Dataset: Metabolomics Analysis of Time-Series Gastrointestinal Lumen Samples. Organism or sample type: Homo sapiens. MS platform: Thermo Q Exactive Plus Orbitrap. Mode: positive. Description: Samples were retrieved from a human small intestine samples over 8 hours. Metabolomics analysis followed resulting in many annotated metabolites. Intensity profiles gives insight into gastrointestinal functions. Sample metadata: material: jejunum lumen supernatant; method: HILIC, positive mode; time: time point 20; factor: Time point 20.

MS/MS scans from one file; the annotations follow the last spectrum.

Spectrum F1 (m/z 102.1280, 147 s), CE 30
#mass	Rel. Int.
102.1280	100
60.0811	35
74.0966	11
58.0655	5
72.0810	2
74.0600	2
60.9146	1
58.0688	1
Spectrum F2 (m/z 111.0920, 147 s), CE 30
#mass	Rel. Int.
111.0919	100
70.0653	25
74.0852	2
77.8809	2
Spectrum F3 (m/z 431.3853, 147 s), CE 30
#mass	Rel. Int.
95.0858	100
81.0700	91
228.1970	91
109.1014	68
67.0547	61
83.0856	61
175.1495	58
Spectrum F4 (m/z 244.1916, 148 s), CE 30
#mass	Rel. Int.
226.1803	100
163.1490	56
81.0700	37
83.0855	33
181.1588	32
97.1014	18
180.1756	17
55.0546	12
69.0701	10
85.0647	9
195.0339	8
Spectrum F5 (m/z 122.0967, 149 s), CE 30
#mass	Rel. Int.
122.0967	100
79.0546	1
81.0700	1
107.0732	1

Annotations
F1 (102.1280): Ion formula C6H16N+; adduct and structure open. Likely class: Organonitrogen compounds. Confidence 1.00.
Annotated peaks: m/z 58.0655 C3H8N+ (C3H8 lost); m/z 60.0811 C3H10N+ (C3H6 lost); m/z 72.0810 C4H10N+ (C2H6 lost); m/z 74.0966 C4H12N+ (C2H4 lost); m/z 102.1280 C6H16N+ precursor
F2 (111.0920): Ion formula C6H11N2+; adduct and structure open.
Annotated peaks: m/z 70.0653 C4H8N+ (C2H3N lost); m/z 111.0919 C6H11N2+ precursor
F3 (431.3853): Precursor ion composition C24H51N2O4+; no structure assigned.
Annotated peaks: m/z 67.0547 C5H7+; m/z 81.0700 C6H9+; m/z 83.0856 C6H11+; m/z 95.0858 C7H11+; m/z 109.1014 C8H13+; m/z 175.1495 C13H19+; m/z 228.1970 C13H26NO2+
F4 (244.1916): C13H26NO3+; most likely C13H25NO3 as [M+H]+. No structure assigned. Likely class: Fatty Acyls. Confidence 0.95.
Annotated peaks: m/z 55.0546 C4H7+ (C9H19NO3 lost); m/z 69.0701 C5H9+ (C8H17NO3 lost); m/z 81.0700 C6H9+ (C7H17NO3 lost); m/z 83.0855 C6H11+ (C7H15NO3 lost); m/z 85.0647 C5H9O+ (C8H17NO2 lost); m/z 97.1014 C7H13+ (C6H13NO3 lost); m/z 163.1490 C12H19+ (CH7NO3 lost); m/z 180.1756 C12H22N+ (CH2O2 + H2O lost); m/z 181.1588 C12H21O+ (CH5NO2 lost); m/z 226.1803 C13H24NO2+ (H2O lost)
Candidates for C13H25NO3 [M+H]+, with the chance of each: 12-formamidododecanoic acid, O=CNCCCCCCCCCCCC(=O)O 16%; N-Undecanoylglycine, CCCCCCCCCCC(=O)NCC(=O)O 9%; 13-amino-13-oxotridecanoic acid, NC(=O)CCCCCCCCCCCC(=O)O (in silico) 3%; other 72%
F5 (122.0967): Ion formula C8H12N+; adduct and structure open. Confidence 1.00.
Annotated peaks: m/z 79.0546 C6H7+ (C2H5N lost); m/z 81.0700 C6H9+ (C2H3N lost); m/z 107.0732 C7H9N+•; m/z 122.0967 C8H12N+ precursor
